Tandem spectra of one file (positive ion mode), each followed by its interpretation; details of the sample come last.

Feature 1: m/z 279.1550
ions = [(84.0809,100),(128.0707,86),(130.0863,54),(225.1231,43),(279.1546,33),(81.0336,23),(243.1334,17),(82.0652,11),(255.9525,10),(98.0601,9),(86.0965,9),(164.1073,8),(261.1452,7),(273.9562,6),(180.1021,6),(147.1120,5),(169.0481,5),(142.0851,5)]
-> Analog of fructosyl-lysine (NC(CCCCNCC(=O)C(O)C(O)C(O)CO)C(=O)O); mass difference -30.0106, -CH2O. Likely C11H22N2O6, observed as [M+H]+. The scaffold is a hypothesis. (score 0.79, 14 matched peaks). RT = 0.2 min.
Annotated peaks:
279.1546 C11H23N2O6+ (precursor)
261.1452 C11H21N2O5+ loss of H2O
243.1334 C11H19N2O4+ loss of 2 H2O
225.1231 C11H17N2O3+ loss of 3 H2O
180.1021 C10H14NO2+ loss of CH9NO4
164.1073 C10H14NO+ loss of CH9NO5
147.1120 C6H15N2O2+ loss of C5H8O4
130.0863 C6H12NO2+ loss of C5H11NO4
128.0707 C6H10NO2+ loss of C5H13NO4
98.0601 C5H8NO+ loss of C6H15NO5
86.0965 C5H12N+ loss of C6H11NO6
84.0809 C5H10N+ loss of C6H13NO6
82.0652 C5H8N+ loss of C6H15NO6
81.0336 C5H5O+ loss of C6H18N2O5

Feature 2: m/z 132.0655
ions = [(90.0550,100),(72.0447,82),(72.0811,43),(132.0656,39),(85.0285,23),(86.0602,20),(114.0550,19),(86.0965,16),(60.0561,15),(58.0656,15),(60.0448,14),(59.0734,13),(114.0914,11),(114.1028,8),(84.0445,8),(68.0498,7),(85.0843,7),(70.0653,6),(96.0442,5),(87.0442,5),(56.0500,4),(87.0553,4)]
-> Ion C5H10NO3+, likely [M+H]+ of C5H9NO3; structure open. RT = 0.3 min.
Annotated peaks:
132.0656 C5H10NO3+ (precursor)
114.0550 C5H8NO2+ loss of H2O
96.0442 C5H6NO+ loss of 2 H2O
90.0550 C3H8NO2+ loss of C2H2O
87.0442 C4H7O2+ loss of CH3NO
86.0602 C4H8NO+ loss of CH2O2
85.0285 C4H5O2+ loss of CH5NO
84.0445 C4H6NO+ loss of CH4O2
72.0447 C3H6NO+ loss of C2H4O2
70.0653 C4H8N+ loss of CH2O3
68.0498 C4H6N+ loss of CH2O2 + H2O
60.0448 C2H6NO+ loss of C3H4O2
58.0656 C3H8N+ loss of C2H2O3
56.0500 C3H6N+ loss of C2H4O3
Candidates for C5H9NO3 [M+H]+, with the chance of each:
N-Acetyl-beta-alanine, CC(=O)NCCC(=O)O 20%
N-acetylalanine, CC(=O)NC(C)C(=O)O 4%
something else 76%

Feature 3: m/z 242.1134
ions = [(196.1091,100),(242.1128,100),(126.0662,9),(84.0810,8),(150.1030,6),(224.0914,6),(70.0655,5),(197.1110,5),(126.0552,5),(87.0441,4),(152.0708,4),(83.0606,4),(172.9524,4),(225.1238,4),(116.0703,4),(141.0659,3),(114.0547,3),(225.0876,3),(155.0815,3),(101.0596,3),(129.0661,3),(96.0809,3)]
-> Ion C10H16N3O4+, likely [M+H]+ of C10H15N3O4; structure open. Class: Carboxylic acids and derivatives. RT = 0.4 min.
Annotated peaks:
242.1128 C10H16N3O4+ (precursor)
196.1091 C9H14N3O2+ loss of CH2O2
152.0708 C8H10NO2+ loss of C2H6N2O2
150.1030 C8H12N3+ loss of C2H4O4
126.0662 C5H8N3O+ loss of C5H8O3
126.0552 C6H8NO2+ loss of C4H8N2O2
87.0441 C4H7O2+ loss of C6H9N3O2
84.0810 C5H10N+ loss of C5H6N2O4
83.0606 C4H7N2+ loss of C6H9NO4
70.0655 C4H8N+ loss of C6H8N2O4
Candidates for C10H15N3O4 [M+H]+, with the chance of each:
CCC(NC(Cc1cnc[nH]1)C(=O)O)C(=O)O 6%
2-imino-3-methylene-5-(carboxy-threoninyl)pyrrolidine, C=C1CC(C(=O)NC(C(=O)O)C(C)O)NC1=N 3%
NC1CCC(=O)N2CCCC(C(=O)O)N2C1=O 3%
something else 88%

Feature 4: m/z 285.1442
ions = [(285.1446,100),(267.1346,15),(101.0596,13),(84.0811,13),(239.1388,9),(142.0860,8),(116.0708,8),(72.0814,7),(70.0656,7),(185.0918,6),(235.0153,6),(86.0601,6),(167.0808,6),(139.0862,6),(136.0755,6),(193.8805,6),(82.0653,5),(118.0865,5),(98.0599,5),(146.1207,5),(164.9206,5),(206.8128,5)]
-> Best ion formula, uncertain: C13H21N2O5+. RT = 0.4 min.
Annotated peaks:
285.1446 C13H21N2O5+ (precursor)
267.1346 C13H19N2O4+ loss of H2O
239.1388 C12H19N2O3+ loss of CH2O2
185.0918 C8H13N2O3+ loss of C5H8O2
167.0808 C8H11N2O2+ loss of C5H10O3
142.0860 C7H12NO2+ loss of C6H9NO3
139.0862 C7H11N2O+ loss of C6H10O4
136.0755 C8H10NO+ loss of C5H11NO4
118.0865 C5H12NO2+ loss of C8H9NO3
116.0708 C5H10NO2+ loss of C8H11NO3
101.0596 C5H9O2+ loss of C8H12N2O3
98.0599 C5H8NO+ loss of C8H13NO4
86.0601 C4H8NO+ loss of C9H13NO4
84.0811 C5H10N+
82.0653 C5H8N+
72.0814 C4H10N+
70.0656 C4H8N+

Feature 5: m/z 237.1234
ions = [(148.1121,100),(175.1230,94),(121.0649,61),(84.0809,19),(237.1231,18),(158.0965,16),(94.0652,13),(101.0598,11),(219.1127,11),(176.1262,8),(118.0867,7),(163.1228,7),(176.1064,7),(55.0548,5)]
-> Ion C12H17N2O3+, likely [M+H]+ of C12H16N2O3; structure open. RT = 0.6 min.
Annotated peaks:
237.1231 C12H17N2O3+ (precursor)
219.1127 C12H15N2O2+ loss of H2O
176.1064 C11H14NO+ loss of CH3NO2
175.1230 C11H15N2+ loss of CH2O3
163.1228 C10H15N2+ loss of C2H2O3
158.0965 C11H12N+ loss of CH5NO3
148.1121 C10H14N+ loss of C2H3NO3
121.0649 C8H9O+ loss of C4H8N2O2
118.0867 C5H12NO2+ loss of C7H5NO
101.0598 C5H9O2+ loss of C7H8N2O
94.0652 C6H8N+ loss of C6H9NO3
84.0809 C5H10N+ loss of C7H7NO3
55.0548 C4H7+ loss of C8H10N2O3

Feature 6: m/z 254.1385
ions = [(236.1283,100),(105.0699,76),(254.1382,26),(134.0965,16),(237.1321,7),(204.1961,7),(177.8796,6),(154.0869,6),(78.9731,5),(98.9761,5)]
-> Ion C13H20NO4+, likely [M+H]+ of C13H19NO4; structure open. Class: Benzene and substituted derivatives. RT = 0.7 min.
Annotated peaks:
254.1382 C13H20NO4+ (precursor)
236.1283 C13H18NO3+ loss of H2O
154.0869 C8H12NO2+ loss of C5H8O2
134.0965 C9H12N+ loss of C4H8O4
105.0699 C8H9+ loss of C5H11NO4

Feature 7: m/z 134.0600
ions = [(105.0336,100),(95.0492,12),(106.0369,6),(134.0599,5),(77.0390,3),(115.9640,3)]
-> Ion formula C8H8NO+; adduct and structure open. RT = 1.4 min.
Annotated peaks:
134.0599 C8H8NO+ (precursor)
105.0336 C7H5O+ loss of CH3N
95.0492 C6H7O+ loss of C2HN

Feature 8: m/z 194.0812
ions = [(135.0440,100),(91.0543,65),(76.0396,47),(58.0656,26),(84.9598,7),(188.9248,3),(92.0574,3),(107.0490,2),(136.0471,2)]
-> Best structure, with high confidence: Phenylacetylglycine, O=C(O)CNC(=O)Cc1ccccc1 (C10H11NO3, [M+H]+). Class: Carboxylic acids and derivatives. RT = 1.9 min.
Annotated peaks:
135.0440 C8H7O2+ loss of C2H5NO
91.0543 C7H7+ benzyl/tropylium
76.0396 C2H6NO2+ loss of C8H6O
58.0656 C3H8N+ loss of C7H4O3
Candidates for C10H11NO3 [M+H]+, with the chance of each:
Phenylacetylglycine, O=C(O)CNC(=O)Cc1ccccc1 90%
something else 10%

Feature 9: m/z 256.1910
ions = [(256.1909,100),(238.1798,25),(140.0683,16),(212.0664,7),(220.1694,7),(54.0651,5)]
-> Ion formula C14H26NO3+; adduct and structure open. RT = 2.1 min.
Annotated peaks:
256.1909 C14H26NO3+ (precursor)
238.1798 C14H24NO2+ loss of H2O
220.1694 C14H22NO+ loss of 2 H2O
Candidates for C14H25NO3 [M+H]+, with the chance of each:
C=C(C)C1CCC(C)(O)C([N+]2([O-])CCOCC2)C1 19%
CC1(C)CCN(CC2(O)CCC(C(=O)O)CC2)C1 6%
1-(1-amino-2-oxodecan-3-yl)cyclopropane-1-carboxylic acid, CCCCCCCC(C(=O)CN)C1(C(=O)O)CC1 3%
something else 72%

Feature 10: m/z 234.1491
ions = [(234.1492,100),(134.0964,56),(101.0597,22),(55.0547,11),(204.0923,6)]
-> Ion formula C14H20NO2+; adduct and structure open. RT = 2.1 min.
Annotated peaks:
234.1492 C14H20NO2+ (precursor)
134.0964 C9H12N+ loss of C5H8O2
101.0597 C5H9O2+ loss of C9H11N
55.0547 C4H7+ loss of C10H13NO2
Candidates, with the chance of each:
O=C(O)CCCC[n+]1ccc2c(c1)CCCC2 as [M]+ (in silico) 8%
4-(3,4-dihydro-1H-isoquinolin-2-yl)pentanoic acid, CC(CCC(=O)O)N1CCc2ccccc2C1 as [M+H]+ 3%
O=C(O)CCCC[n+]1cccc2c1CCCC2 as [M]+ (in silico) 3%
something else 86%

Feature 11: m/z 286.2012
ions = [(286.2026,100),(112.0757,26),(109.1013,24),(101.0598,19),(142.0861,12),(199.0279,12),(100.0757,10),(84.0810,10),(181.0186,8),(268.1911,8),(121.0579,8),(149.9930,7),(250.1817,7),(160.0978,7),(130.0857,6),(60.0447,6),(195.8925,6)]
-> Ion formula C15H28NO4+; adduct and structure open. RT = 2.3 min.
Annotated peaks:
286.2026 C15H28NO4+ (precursor)
268.1911 C15H26NO3+ loss of H2O
160.0978 C7H14NO3+ loss of C8H14O
142.0861 C7H12NO2+ loss of C8H16O2
130.0857 C6H12NO2+ loss of C9H16O2
112.0757 C6H10NO+ loss of C9H18O3
109.1013 C8H13+ loss of C7H15NO4
101.0598 C5H9O2+ loss of C10H19NO2
100.0757 C5H10NO+ loss of C10H18O3
84.0810 C5H10N+
60.0447 C2H6NO+

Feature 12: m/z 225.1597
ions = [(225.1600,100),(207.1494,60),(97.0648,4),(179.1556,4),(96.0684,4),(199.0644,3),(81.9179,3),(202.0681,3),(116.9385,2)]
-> Ion C12H21N2O2+, likely [M+H]+ of C12H20N2O2; structure open. RT = 2.4 min.
Annotated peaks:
225.1600 C12H21N2O2+ (precursor)
207.1494 C12H19N2O+ loss of H2O
97.0648 C6H9O+ loss of C6H12N2O
Candidates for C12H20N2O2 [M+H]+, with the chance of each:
8-(1-methylimidazol-2-yl)octanoic acid, Cn1ccnc1CCCCCCCC(=O)O 15%
something else 85%

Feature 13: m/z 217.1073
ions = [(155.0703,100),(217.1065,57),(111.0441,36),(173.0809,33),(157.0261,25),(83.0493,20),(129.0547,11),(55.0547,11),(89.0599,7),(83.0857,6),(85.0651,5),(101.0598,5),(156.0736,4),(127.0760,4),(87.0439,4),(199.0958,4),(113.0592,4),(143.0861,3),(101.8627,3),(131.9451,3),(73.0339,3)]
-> Ion formula C10H17O5+; adduct and structure open. RT = 2.7 min.
Annotated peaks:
217.1065 C10H17O5+ (precursor)
173.0809 C8H13O4+ loss of C2H4O
155.0703 C8H11O3+ loss of C2H6O2
129.0547 C6H9O3+ loss of C4H8O2
127.0760 C7H11O2+ loss of C3H6O3
111.0441 C6H7O2+ loss of C4H10O3
101.0598 C5H9O2+ loss of C5H8O3
89.0599 C4H9O2+ loss of C6H8O3
87.0439 C4H7O2+ loss of C6H10O3
85.0651 C5H9O+ loss of C5H8O4
83.0857 C6H11+ loss of C4H6O5
83.0493 C5H7O+ loss of C5H10O4
55.0547 C4H7+ loss of C6H10O5

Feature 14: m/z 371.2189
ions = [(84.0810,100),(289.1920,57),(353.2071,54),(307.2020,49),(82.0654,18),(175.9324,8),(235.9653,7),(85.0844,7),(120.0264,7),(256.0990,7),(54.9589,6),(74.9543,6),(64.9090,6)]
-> Ion formula C18H31N2O6+; adduct and structure open. RT = 2.8 min.
Annotated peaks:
353.2071 C18H29N2O5+ loss of H2O
307.2020 C17H27N2O3+ loss of CH2O2 + H2O
289.1920 C17H25N2O2+ loss of CH6O4
84.0810 C5H10N+
82.0654 C5H8N+

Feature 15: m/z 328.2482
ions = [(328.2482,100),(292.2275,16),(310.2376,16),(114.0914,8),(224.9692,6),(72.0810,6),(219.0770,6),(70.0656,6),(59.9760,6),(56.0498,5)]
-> Ion formula C18H34NO4+; adduct and structure open. RT = 3.3 min.
Annotated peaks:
328.2482 C18H34NO4+ (precursor)
310.2376 C18H32NO3+ loss of H2O
292.2275 C18H30NO2+ loss of 2 H2O
114.0914 C6H12NO+
72.0810 C4H10N+
70.0656 C4H8N+
56.0498 C3H6N+

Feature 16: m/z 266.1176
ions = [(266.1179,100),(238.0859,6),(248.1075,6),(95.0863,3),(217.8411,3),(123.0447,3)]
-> Ion formula C17H16NO2+; adduct and structure open. RT = 4.2 min.
Annotated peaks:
266.1179 C17H16NO2+ (precursor)
248.1075 C17H14NO+ loss of H2O
238.0859 C15H12NO2+ loss of C2H4
123.0447 C7H7O2+ loss of C10H9N
95.0863 C7H11+ loss of C10H5NO2
Candidates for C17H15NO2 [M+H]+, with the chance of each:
2-ethyl-1-(methylamino)anthracene-9,10-dione, CCc1ccc2c(c1NC)C(=O)c1ccccc1C2=O 7%
N-(6-ethyl-2-phenylchromen-4-ylidene)hydroxylamine, CCc1ccc2oc(-c3ccccc3)cc(=NO)c2c1 4%
something else 89%

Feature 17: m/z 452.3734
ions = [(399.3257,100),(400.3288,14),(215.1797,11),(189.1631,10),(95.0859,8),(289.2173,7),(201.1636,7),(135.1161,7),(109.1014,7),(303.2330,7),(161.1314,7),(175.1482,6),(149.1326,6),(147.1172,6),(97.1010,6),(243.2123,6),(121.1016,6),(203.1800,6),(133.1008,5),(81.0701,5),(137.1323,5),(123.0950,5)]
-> Ion C27H50NO4+, likely [M+NH4]+ of C27H46O4; structure open. RT = 6.7 min.
Annotated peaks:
399.3257 C27H43O2+ loss of 2 H2O + NH3
215.1797 C16H23+
203.1800 C15H23+
201.1636 C15H21+
189.1631 C14H21+
175.1482 C13H19+
149.1326 C11H17+
147.1172 C11H15+
137.1323 C10H17+
135.1161 C10H15+
133.1008 C10H13+
121.1016 C9H13+
109.1014 C8H13+
97.1010 C7H13+
95.0859 C7H11+
81.0701 C6H9+
Candidates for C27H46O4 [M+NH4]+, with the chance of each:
3beta,7beta-Dihydroxy-5beta-cholestan-26-oic acid, CC(CCCC(C)C1CCC2C3C(O)CC4CC(O)CCC4(C)C3CCC12C)C(=O)O 29%
3beta,12alpha-Dihydroxy-5beta-cholestan-26-oic acid, CC(CCCC(C)C1CCC2C3CCC4CC(O)CCC4(C)C3CC(O)C12C)C(=O)O 10%
something else 61%

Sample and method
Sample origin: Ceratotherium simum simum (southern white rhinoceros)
MS platform: Q Exactive
Preparation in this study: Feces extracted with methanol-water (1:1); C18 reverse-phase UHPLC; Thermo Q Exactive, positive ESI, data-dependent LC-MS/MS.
Setting: zoo
Extract: methanol-water (1:1)
Health: healthy
Latitude and longitude as deposited: 32.88 N, 117.23 W
Sex: female
Material: feces
Method: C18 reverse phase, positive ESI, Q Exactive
Dataset: SD Zoo - Rhino fecal samples 2019
